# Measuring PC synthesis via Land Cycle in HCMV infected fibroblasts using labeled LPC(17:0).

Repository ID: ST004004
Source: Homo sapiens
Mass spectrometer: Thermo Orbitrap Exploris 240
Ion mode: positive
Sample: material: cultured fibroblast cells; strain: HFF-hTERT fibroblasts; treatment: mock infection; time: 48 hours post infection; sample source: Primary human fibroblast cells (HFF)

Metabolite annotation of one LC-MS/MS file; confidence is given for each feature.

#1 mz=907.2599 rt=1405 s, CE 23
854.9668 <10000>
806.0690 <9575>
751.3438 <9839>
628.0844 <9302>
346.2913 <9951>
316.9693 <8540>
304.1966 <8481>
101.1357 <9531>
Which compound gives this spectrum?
Unassigned.

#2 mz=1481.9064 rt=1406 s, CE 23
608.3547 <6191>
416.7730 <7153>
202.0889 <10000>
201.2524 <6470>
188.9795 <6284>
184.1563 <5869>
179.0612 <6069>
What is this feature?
Unassigned.

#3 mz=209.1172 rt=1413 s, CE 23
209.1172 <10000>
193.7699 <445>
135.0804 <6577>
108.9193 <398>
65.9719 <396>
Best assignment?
Ion formula C12H17O3+; adduct and structure open.
Peak assignments: 209.1172 C12H17O3+ (precursor) | 135.0804 C9H11O+ (C3H6O2 lost)

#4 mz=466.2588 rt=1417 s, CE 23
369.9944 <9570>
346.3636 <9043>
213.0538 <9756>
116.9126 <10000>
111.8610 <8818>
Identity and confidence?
No annotation.

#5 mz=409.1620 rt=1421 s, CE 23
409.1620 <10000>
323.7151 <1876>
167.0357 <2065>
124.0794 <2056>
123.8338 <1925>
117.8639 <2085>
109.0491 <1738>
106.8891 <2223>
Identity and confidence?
No annotation.

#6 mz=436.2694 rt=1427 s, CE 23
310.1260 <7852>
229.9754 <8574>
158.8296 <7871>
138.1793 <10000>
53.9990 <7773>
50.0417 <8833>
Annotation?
No confident match or formula.

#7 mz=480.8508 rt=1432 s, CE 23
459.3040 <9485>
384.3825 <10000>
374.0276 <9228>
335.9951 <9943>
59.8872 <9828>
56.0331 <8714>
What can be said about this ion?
No confident match or formula.

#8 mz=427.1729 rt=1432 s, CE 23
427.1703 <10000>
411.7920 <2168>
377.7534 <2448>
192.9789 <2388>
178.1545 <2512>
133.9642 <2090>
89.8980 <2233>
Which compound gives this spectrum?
No confident match or formula.

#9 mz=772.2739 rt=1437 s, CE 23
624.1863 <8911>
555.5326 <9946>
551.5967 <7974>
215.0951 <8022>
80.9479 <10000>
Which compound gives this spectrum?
No confident match or formula.

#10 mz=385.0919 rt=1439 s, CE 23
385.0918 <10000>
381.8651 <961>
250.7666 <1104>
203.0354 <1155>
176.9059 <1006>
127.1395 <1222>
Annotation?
No confident match or formula.

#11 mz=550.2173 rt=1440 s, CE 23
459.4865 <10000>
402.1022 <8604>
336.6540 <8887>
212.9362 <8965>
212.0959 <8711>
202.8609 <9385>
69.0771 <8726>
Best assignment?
Unassigned.

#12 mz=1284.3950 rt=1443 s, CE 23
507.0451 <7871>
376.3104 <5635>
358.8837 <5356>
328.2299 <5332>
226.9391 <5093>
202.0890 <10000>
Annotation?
No annotation.
